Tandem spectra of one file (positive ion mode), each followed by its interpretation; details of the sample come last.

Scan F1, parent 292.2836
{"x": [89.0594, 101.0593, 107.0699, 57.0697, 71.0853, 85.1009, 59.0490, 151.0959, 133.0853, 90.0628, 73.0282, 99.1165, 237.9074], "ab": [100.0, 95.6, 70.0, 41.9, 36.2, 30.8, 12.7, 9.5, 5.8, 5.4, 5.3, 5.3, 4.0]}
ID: Likely formula C16H34O3 ([M+NH4]+, ion C16H38NO3+). Likely class: Organooxygen compounds. Confidence 0.98. RT 1109 s.
Structure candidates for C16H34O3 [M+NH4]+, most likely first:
- 2-(2-dodecoxyethoxy)ethanol, CCCCCCCCCCCCOCCOCCO 10%
- other 90%
Peaks:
- 107.0699 C4H11O3+
- 101.0593 C5H9O2+
- 99.1165 C7H15+
- 85.1009 C6H13+
- 73.0282 C3H5O2+
- 71.0853 C5H11+
- 59.0490 C3H7O+
- 57.0697 C4H9+

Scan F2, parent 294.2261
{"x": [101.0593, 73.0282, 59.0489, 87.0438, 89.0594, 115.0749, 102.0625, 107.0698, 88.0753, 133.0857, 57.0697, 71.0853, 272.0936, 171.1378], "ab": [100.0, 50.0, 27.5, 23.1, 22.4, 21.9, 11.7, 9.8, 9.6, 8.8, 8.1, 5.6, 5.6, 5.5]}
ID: Likely formula C14H28O5 ([M+NH4]+, ion C14H32NO5+). Confidence 0.97. RT 1109 s.
Peaks:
- 133.0857 C6H13O3+
- 115.0749 C6H11O2+
- 107.0698 C4H11O3+
- 101.0593 C5H9O2+
- 89.0594 C4H9O2+
- 87.0438 C4H7O2+
- 73.0282 C3H5O2+
- 71.0853 C5H11+
- 59.0489 C3H7O+
- 57.0697 C4H9+

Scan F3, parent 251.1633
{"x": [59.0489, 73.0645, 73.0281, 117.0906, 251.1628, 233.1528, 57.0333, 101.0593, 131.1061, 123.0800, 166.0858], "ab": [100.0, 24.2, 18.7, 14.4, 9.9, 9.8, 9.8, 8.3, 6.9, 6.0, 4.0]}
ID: The ion is C15H23O3+. Confidence 1.00. RT 1109 s.
Peaks:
- 251.1628 precursor
- 233.1528 C15H21O2+
- 131.1061 C7H15O2+
- 123.0800 C8H11O+
- 117.0906 C6H13O2+
- 101.0593 C5H9O2+
- 73.0645 C4H9O+
- 73.0281 C3H5O2+
- 59.0489 C3H7O+
- 57.0333 C3H5O+

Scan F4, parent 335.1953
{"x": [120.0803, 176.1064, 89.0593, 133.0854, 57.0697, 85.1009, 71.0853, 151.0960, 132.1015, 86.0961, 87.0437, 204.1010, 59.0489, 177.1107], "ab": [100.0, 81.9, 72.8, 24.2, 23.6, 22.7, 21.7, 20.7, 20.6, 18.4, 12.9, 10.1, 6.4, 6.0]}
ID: Likely formula C18H26N2O4 ([M+H]+, ion C18H27N2O4+). Confidence 1.00. RT 1109 s.
Peaks:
- 204.1010 C12H14NO2+
- 176.1064 C11H14NO+
- 151.0960 C6H15O4+
- 132.1015 C6H14NO2+
- 120.0803 C8H10N+
- 87.0437 C4H7O2+
- 86.0961 C5H12N+
- 85.1009 C6H13+
- 71.0853 C5H11+
- 59.0489 C3H7O+
- 57.0697 C4H9+

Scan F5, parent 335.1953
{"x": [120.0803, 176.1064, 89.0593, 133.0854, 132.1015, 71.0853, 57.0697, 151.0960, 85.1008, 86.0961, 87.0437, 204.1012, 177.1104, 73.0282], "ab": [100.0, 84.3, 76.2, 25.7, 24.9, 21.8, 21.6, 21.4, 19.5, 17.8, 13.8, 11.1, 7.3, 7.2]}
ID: Likely formula C18H26N2O4 ([M+H]+, ion C18H27N2O4+). Confidence 1.00. RT 1110 s.
Peaks:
- 204.1012 C12H14NO2+
- 176.1064 C11H14NO+
- 151.0960 C6H15O4+
- 132.1015 C6H14NO2+
- 120.0803 C8H10N+
- 87.0437 C4H7O2+
- 86.0961 C5H12N+
- 85.1008 C6H13+
- 73.0282 C3H5O2+
- 71.0853 C5H11+
- 57.0697 C4H9+

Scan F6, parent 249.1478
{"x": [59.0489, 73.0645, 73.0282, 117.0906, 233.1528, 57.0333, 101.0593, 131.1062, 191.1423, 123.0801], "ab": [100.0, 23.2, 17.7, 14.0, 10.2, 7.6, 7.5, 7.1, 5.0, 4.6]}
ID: The ion is C15H21O3+. Confidence 1.00. RT 1110 s.
Peaks:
- 191.1423 C13H19O+
- 131.1062 C7H15O2+
- 123.0801 C8H11O+
- 117.0906 C6H13O2+
- 101.0593 C5H9O2+
- 73.0645 C4H9O+
- 73.0282 C3H5O2+
- 59.0489 C3H7O+
- 57.0333 C3H5O+

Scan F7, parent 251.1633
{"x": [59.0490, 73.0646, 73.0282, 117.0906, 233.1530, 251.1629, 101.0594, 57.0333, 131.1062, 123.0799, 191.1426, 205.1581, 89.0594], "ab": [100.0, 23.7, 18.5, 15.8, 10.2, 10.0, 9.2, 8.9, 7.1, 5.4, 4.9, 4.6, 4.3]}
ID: The ion is C15H23O3+. Confidence 1.00. RT 1111 s.
Peaks:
- 251.1629 precursor
- 233.1530 C15H21O2+
- 205.1581 C14H21O+
- 191.1426 C13H19O+
- 131.1062 C7H15O2+
- 123.0799 C8H11O+
- 117.0906 C6H13O2+
- 101.0594 C5H9O2+
- 73.0646 C4H9O+
- 73.0282 C3H5O2+
- 59.0490 C3H7O+
- 57.0333 C3H5O+

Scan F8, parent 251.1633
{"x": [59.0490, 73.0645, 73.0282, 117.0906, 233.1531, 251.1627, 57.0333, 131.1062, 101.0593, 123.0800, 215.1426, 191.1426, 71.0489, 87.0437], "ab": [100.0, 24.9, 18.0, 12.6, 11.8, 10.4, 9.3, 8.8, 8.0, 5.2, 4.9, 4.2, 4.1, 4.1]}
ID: The ion is C15H23O3+. Confidence 1.00. RT 1112 s.
Peaks:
- 251.1627 precursor
- 233.1531 C15H21O2+
- 215.1426 C15H19O+
- 191.1426 C13H19O+
- 131.1062 C7H15O2+
- 123.0800 C8H11O+
- 117.0906 C6H13O2+
- 101.0593 C5H9O2+
- 87.0437 C4H7O2+
- 73.0645 C4H9O+
- 73.0282 C3H5O2+
- 71.0489 C4H7O+
- 59.0490 C3H7O+
- 57.0333 C3H5O+

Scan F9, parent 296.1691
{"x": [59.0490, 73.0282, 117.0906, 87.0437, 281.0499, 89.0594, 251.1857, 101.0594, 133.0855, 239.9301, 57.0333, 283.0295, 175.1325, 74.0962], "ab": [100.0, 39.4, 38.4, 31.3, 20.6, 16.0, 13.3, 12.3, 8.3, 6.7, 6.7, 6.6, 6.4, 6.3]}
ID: Likely formula C12H22O7 ([M+NH4]+, ion C12H26NO7+). Confidence 0.94. RT 1112 s.
Peaks:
- 175.1325 C9H19O3+
- 133.0855 C6H13O3+
- 117.0906 C6H13O2+
- 101.0594 C5H9O2+
- 89.0594 C4H9O2+
- 87.0437 C4H7O2+
- 73.0282 C3H5O2+
- 59.0490 C3H7O+
- 57.0333 C3H5O+

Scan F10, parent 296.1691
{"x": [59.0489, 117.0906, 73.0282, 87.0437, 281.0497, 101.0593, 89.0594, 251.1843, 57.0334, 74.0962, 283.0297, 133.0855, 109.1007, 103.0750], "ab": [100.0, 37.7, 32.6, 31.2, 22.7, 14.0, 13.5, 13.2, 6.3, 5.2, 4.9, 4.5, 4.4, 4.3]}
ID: Likely formula C12H22O7 ([M+NH4]+, ion C12H26NO7+). Confidence 0.94. RT 1113 s.
Peaks:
- 133.0855 C6H13O3+
- 117.0906 C6H13O2+
- 109.1007 C8H13+
- 103.0750 C5H11O2+
- 101.0593 C5H9O2+
- 89.0594 C4H9O2+
- 87.0437 C4H7O2+
- 73.0282 C3H5O2+
- 59.0489 C3H7O+
- 57.0334 C3H5O+

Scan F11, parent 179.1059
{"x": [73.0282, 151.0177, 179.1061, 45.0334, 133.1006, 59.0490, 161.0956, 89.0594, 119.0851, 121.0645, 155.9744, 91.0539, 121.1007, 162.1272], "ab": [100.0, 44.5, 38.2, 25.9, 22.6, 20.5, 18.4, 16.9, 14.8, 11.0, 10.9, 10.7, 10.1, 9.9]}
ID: Likely formula C11H14O2 ([M+H]+, ion C11H15O2+). Confidence 0.95. RT 1113 s.
Peaks:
- 179.1061 precursor
- 161.0956 C11H13O+
- 133.1006 C10H13+
- 121.1007 C9H13+
- 121.0645 C8H9O+
- 119.0851 C9H11+
- 91.0539 C7H7+
- 73.0282 C3H5O2+
- 59.0490 C3H7O+
- 45.0334 C2H5O+

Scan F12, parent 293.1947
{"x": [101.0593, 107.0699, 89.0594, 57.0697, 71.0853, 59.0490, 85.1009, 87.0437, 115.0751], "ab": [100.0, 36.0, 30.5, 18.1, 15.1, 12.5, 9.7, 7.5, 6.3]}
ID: Likely formula C14H28O6 ([M+H]+, ion C14H29O6+). Confidence 0.97. RT 1113 s.
Peaks:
- 115.0751 C6H11O2+
- 107.0699 C4H11O3+
- 101.0593 C5H9O2+
- 89.0594 C4H9O2+
- 87.0437 C4H7O2+
- 85.1009 C6H13+
- 71.0853 C5H11+
- 59.0490 C3H7O+
- 57.0697 C4H9+

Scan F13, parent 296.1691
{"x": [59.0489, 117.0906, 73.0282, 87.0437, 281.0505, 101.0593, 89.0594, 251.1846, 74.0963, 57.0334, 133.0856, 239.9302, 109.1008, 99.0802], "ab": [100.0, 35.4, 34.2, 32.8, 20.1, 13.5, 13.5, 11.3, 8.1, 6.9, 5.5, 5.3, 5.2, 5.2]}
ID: Likely formula C12H22O7 ([M+NH4]+, ion C12H26NO7+). Confidence 0.95. RT 1114 s.
Peaks:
- 133.0856 C6H13O3+
- 117.0906 C6H13O2+
- 109.1008 C8H13+
- 101.0593 C5H9O2+
- 99.0802 C6H11O+
- 89.0594 C4H9O2+
- 87.0437 C4H7O2+
- 73.0282 C3H5O2+
- 59.0489 C3H7O+
- 57.0334 C3H5O+

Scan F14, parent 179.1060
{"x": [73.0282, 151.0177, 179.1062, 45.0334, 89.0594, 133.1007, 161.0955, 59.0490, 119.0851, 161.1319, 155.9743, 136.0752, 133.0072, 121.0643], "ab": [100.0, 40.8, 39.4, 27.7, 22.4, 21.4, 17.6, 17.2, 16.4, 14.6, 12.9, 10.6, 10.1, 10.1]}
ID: Likely formula C11H14O2 ([M+H]+, ion C11H15O2+). Confidence 0.95. RT 1114 s.
Peaks:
- 179.1062 precursor
- 161.0955 C11H13O+
- 133.1007 C10H13+
- 121.0643 C8H9O+
- 119.0851 C9H11+
- 73.0282 C3H5O2+
- 59.0490 C3H7O+
- 45.0334 C2H5O+

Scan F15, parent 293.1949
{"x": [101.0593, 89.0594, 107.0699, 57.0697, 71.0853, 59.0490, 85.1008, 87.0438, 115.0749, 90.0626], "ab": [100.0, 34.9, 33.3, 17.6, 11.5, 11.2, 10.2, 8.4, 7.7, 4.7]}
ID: Likely formula C14H28O6 ([M+H]+, ion C14H29O6+). Confidence 0.97. RT 1114 s.
Peaks:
- 115.0749 C6H11O2+
- 107.0699 C4H11O3+
- 101.0593 C5H9O2+
- 89.0594 C4H9O2+
- 87.0438 C4H7O2+
- 85.1008 C6H13+
- 71.0853 C5H11+
- 59.0490 C3H7O+
- 57.0697 C4H9+

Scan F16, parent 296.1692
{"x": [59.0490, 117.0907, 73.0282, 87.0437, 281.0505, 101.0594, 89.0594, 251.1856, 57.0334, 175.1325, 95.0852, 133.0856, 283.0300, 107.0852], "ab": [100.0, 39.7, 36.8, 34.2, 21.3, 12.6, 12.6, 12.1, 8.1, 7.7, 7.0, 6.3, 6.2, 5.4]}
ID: Likely formula C12H22O7 ([M+NH4]+, ion C12H26NO7+). Confidence 0.95. RT 1115 s.
Peaks:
- 175.1325 C9H19O3+
- 133.0856 C6H13O3+
- 117.0907 C6H13O2+
- 107.0852 C8H11+
- 101.0594 C5H9O2+
- 95.0852 C7H11+
- 89.0594 C4H9O2+
- 87.0437 C4H7O2+
- 73.0282 C3H5O2+
- 59.0490 C3H7O+
- 57.0334 C3H5O+

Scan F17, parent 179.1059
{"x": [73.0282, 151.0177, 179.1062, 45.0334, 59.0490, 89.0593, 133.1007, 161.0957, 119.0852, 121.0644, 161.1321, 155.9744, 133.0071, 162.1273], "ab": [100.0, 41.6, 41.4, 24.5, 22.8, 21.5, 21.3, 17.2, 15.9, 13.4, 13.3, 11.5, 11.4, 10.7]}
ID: Likely formula C11H14O2 ([M+H]+, ion C11H15O2+). Confidence 0.95. RT 1115 s.
Peaks:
- 179.1062 precursor
- 161.0957 C11H13O+
- 133.1007 C10H13+
- 121.0644 C8H9O+
- 119.0852 C9H11+
- 73.0282 C3H5O2+
- 59.0490 C3H7O+
- 45.0334 C2H5O+

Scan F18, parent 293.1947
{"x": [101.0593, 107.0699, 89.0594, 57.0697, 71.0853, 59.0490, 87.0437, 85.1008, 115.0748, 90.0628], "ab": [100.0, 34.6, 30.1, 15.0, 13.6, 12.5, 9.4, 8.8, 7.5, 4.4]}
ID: Likely formula C14H28O6 ([M+H]+, ion C14H29O6+). Confidence 0.97. RT 1115 s.
Peaks:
- 115.0748 C6H11O2+
- 107.0699 C4H11O3+
- 101.0593 C5H9O2+
- 89.0594 C4H9O2+
- 87.0437 C4H7O2+
- 85.1008 C6H13+
- 71.0853 C5H11+
- 59.0490 C3H7O+
- 57.0697 C4H9+

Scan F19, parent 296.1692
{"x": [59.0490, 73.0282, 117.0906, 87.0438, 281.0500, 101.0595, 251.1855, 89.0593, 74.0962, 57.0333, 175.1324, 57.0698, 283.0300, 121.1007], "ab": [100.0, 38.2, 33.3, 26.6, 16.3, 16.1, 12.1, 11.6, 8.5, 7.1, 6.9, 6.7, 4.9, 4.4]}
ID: Likely formula C12H22O7 ([M+NH4]+, ion C12H26NO7+). Confidence 0.94. RT 1115 s.
Peaks:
- 175.1324 C9H19O3+
- 121.1007 C9H13+
- 117.0906 C6H13O2+
- 101.0595 C5H9O2+
- 89.0593 C4H9O2+
- 87.0438 C4H7O2+
- 73.0282 C3H5O2+
- 59.0490 C3H7O+
- 57.0698 C4H9+
- 57.0333 C3H5O+

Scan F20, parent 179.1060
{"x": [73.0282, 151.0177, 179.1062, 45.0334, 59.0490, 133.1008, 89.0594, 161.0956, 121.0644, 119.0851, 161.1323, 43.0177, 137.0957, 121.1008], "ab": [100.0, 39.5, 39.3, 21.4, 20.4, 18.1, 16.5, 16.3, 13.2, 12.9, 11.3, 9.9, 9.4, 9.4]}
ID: Likely formula C11H14O2 ([M+H]+, ion C11H15O2+). Confidence 0.95. RT 1115 s.
Peaks:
- 179.1062 precursor
- 161.0956 C11H13O+
- 137.0957 C9H13O+
- 133.1008 C10H13+
- 121.1008 C9H13+
- 121.0644 C8H9O+
- 119.0851 C9H11+
- 73.0282 C3H5O2+
- 59.0490 C3H7O+
- 45.0334 C2H5O+
- 43.0177 C2H3O+

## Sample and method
Sample origin: Archangium primigenium
Mass spectrometer: Orbitrap Fusion
Sample metadata: method: Orbitrap Fusion
Study: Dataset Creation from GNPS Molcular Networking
Keywords: Archangium
